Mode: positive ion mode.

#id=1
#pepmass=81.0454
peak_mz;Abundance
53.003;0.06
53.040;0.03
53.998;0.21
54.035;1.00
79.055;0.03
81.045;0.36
Unknown. tR 1982 s.

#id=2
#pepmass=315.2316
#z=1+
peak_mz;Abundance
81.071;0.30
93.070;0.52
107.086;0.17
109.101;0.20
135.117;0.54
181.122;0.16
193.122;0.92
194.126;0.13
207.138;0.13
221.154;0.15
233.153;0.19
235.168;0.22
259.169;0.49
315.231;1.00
Likely formula C21H30O2 ([M+H]+, ion C21H31O2+). (p = 0.95). tR 1983 s.
Peak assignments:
- 81.071 = C6H9+
- 93.070 = C7H9+
- 107.086 = C8H11+
- 109.101 = C8H13+
- 135.117 = C10H15+
- 181.122 = C11H17O2+
- 193.122 = C12H17O2+
- 207.138 = C13H19O2+
- 221.154 = C14H21O2+ (loss of C7H10)
- 233.153 = C15H21O2+ (loss of C6H10)
- 259.169 = C17H23O2+ (loss of C4H8)
- 315.231 = C21H31O2+ (precursor)
Ranked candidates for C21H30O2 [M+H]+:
- delta9-Tetrahydrocannabinol, CCCCCc1cc(O)c2c(c1)OC(C)(C)C1CCC(C)=CC21 (0.21)
- Cannabidiol, C=C(C)C1CCC(C)=CC1c1c(O)cc(CCCCC)cc1O (0.19)
- Isotetrahydrocannabinol, C=C(C)C1CCC2(C)CC1c1c(O)cc(CCCCC)cc1O2 (0.04)
- C=C(C)C1CCC=C(C)C1c1c(O)cc(CCCCC)cc1O (0.04)
- CC=CC1CCC(C)=CC1c1c(O)cc(CCCCC)cc1O (0.04)
- other (0.48)

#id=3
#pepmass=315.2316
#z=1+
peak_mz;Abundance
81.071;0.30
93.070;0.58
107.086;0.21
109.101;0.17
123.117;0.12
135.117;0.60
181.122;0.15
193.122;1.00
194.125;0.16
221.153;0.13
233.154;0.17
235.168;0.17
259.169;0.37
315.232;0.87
Likely formula C21H30O2 ([M+H]+, ion C21H31O2+). (p = 0.95). tR 1984 s.
Peak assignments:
- 81.071 = C6H9+
- 93.070 = C7H9+
- 107.086 = C8H11+
- 109.101 = C8H13+
- 123.117 = C9H15+
- 135.117 = C10H15+
- 181.122 = C11H17O2+
- 193.122 = C12H17O2+
- 221.153 = C14H21O2+ (loss of C7H10)
- 233.154 = C15H21O2+ (loss of C6H10)
- 235.168 = C15H23O2+ (loss of C6H8)
- 259.169 = C17H23O2+ (loss of C4H8)
- 315.232 = C21H31O2+ (precursor)
Ranked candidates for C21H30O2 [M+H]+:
- delta9-Tetrahydrocannabinol, CCCCCc1cc(O)c2c(c1)OC(C)(C)C1CCC(C)=CC21 (0.21)
- Cannabidiol, C=C(C)C1CCC(C)=CC1c1c(O)cc(CCCCC)cc1O (0.19)
- Isotetrahydrocannabinol, C=C(C)C1CCC2(C)CC1c1c(O)cc(CCCCC)cc1O2 (0.04)
- C=C(C)C1CCC=C(C)C1c1c(O)cc(CCCCC)cc1O (0.04)
- CC=CC1CCC(C)=CC1c1c(O)cc(CCCCC)cc1O (0.04)
- other (0.48)

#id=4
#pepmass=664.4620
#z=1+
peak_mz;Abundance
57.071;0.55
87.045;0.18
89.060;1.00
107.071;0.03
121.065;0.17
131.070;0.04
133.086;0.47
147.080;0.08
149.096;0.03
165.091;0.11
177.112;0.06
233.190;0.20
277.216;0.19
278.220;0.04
Likely formula C34H62O11 ([M+NH4]+, ion C34H66NO11+). (p = 0.98). tR 1984 s.
Peak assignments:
- 57.071 = C4H9+
- 87.045 = C4H7O2+
- 89.060 = C4H9O2+
- 121.065 = C8H9O+
- 133.086 = C6H13O3+
- 147.080 = C10H11O+
- 165.091 = C10H13O2+
- 177.112 = C8H17O4+
- 233.190 = C16H25O+
- 277.216 = C18H29O2+
Ranked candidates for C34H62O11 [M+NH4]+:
- Oxtoxynol-10, CC(C)(C)CC(C)(C)c1ccc(OCCOCCOCCOCCOCCOCCOCCOCCOCCOCCO)cc1 (0.48)
- CCCCCCCCc1ccc(OCCOCCOCCOCCOCCOCCOCCOCCOCCOCCO)cc1 (0.10)
- other (0.42)

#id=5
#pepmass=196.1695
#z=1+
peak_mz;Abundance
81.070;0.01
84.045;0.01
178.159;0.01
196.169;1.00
Likely formula C12H21NO ([M+H]+, ion C12H22NO+). (p = 0.90). tR 1985 s.
Peak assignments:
- 81.070 = C6H9+
- 84.045 = C4H6NO+
- 178.159 = C12H20N+ (loss of H2O)
- 196.169 = C12H22NO+ (precursor)
Ranked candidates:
- OC1(CNCC2(O)CCCC2)CCCC1 as [M+H-H2O]+ (0.08)
- NC1C(O)C2CCCC2C2CCCC12 as [M+H]+ (0.04)
- other (0.88)

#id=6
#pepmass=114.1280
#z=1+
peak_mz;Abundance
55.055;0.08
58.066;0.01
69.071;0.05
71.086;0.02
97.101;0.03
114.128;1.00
Ion formula C7H16N+; adduct and structure open. (p = 1.00). tR 1985 s.
Peak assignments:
- 55.055 = C4H7+ (loss of C3H9N)
- 58.066 = C3H8N+ (loss of C4H8)
- 69.071 = C5H9+ (loss of C2H7N)
- 71.086 = C5H11+ (loss of C2H5N)
- 97.101 = C7H13+ (loss of NH3)
- 114.128 = C7H16N+ (precursor)

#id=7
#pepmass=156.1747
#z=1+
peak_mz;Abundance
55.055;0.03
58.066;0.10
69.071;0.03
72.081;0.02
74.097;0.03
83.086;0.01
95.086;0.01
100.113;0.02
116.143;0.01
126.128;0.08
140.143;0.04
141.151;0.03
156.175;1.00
Ion formula C10H22N+; adduct and structure open. (p = 1.00). tR 1985 s.
Peak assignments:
- 55.055 = C4H7+
- 58.066 = C3H8N+ (loss of C7H14)
- 69.071 = C5H9+ (loss of C5H13N)
- 72.081 = C4H10N+ (loss of C6H12)
- 74.097 = C4H12N+ (loss of C6H10)
- 83.086 = C6H11+ (loss of C4H11N)
- 100.113 = C6H14N+ (loss of C4H8)
- 116.143 = C7H18N+ (loss of C3H4)
- 126.128 = C8H16N+ (loss of C2H6)
- 140.143 = C9H18N+ (loss of CH4)
- 156.175 = C10H22N+ (precursor)
Ranked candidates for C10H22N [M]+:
- 1,1,4,4-tetramethylazepan-1-ium, CC1(C)CCC[N+](C)(C)CC1 (0.10)
- 1,1,2,2,3,3-hexamethylpyrrolidin-1-ium, CC1(C)CC[N+](C)(C)C1(C)C (0.04)
- other (0.86)

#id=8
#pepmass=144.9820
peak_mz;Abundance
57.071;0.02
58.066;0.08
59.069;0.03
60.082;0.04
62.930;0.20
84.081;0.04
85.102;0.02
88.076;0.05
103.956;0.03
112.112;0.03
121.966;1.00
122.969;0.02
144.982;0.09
No annotation. tR 1986 s.

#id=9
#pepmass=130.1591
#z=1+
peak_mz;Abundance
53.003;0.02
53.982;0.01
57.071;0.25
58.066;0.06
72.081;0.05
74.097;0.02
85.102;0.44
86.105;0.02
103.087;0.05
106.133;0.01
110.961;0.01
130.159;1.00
Ion formula C8H20N+; adduct and structure open. (p = 0.97). tR 1986 s.
Peak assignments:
- 57.071 = C4H9+ (loss of C4H11N)
- 58.066 = C3H8N+ (loss of C5H12)
- 72.081 = C4H10N+ (loss of C4H10)
- 74.097 = C4H12N+ (loss of C4H8)
- 85.102 = C6H13+ (loss of C2H7N)
- 130.159 = C8H20N+ (precursor)

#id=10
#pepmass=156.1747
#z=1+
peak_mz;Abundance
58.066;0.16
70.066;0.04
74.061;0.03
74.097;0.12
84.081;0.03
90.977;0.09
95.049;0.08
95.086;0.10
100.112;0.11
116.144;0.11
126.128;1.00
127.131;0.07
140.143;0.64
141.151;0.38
Ion formula C10H22N+; adduct and structure open. (p = 0.99). tR 1986 s.
Peak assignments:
- 58.066 = C3H8N+ (loss of C7H14)
- 74.097 = C4H12N+ (loss of C6H10)
- 100.112 = C6H14N+ (loss of C4H8)
- 116.144 = C7H18N+ (loss of C3H4)
- 126.128 = C8H16N+ (loss of C2H6)
- 140.143 = C9H18N+ (loss of CH4)

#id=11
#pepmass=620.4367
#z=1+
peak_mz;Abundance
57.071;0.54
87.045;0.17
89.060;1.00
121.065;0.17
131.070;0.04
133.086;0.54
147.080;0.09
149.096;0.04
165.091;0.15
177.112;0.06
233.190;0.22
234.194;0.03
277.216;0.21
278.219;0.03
Likely formula C32H58O10 ([M+NH4]+, ion C32H62NO10+). (p = 0.98). tR 1987 s.
Peak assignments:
- 57.071 = C4H9+
- 87.045 = C4H7O2+
- 89.060 = C4H9O2+
- 121.065 = C8H9O+
- 131.070 = C6H11O3+
- 133.086 = C6H13O3+
- 147.080 = C10H11O+
- 165.091 = C10H13O2+
- 177.112 = C8H17O4+
- 233.190 = C16H25O+
- 277.216 = C18H29O2+
Ranked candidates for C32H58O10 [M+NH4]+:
- Igepal CA, CC(C)(C)CC(C)(C)c1ccc(OCCOCCOCCOCCOCCOCCOCCOCCOCCO)cc1 (0.48)
- CCCCCCCCc1ccc(OCCOCCOCCOCCOCCOCCOCCOCCOCCO)cc1 (0.10)
- other (0.42)

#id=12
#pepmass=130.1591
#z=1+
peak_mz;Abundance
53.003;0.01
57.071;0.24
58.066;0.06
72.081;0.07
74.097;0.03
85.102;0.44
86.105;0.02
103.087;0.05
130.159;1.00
Ion formula C8H20N+; adduct and structure open. (p = 0.97). tR 1988 s.
Peak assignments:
- 57.071 = C4H9+ (loss of C4H11N)
- 58.066 = C3H8N+ (loss of C5H12)
- 72.081 = C4H10N+ (loss of C4H10)
- 74.097 = C4H12N+ (loss of C4H8)
- 85.102 = C6H13+ (loss of C2H7N)
- 130.159 = C8H20N+ (precursor)

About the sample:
Source given for the study: Water
Study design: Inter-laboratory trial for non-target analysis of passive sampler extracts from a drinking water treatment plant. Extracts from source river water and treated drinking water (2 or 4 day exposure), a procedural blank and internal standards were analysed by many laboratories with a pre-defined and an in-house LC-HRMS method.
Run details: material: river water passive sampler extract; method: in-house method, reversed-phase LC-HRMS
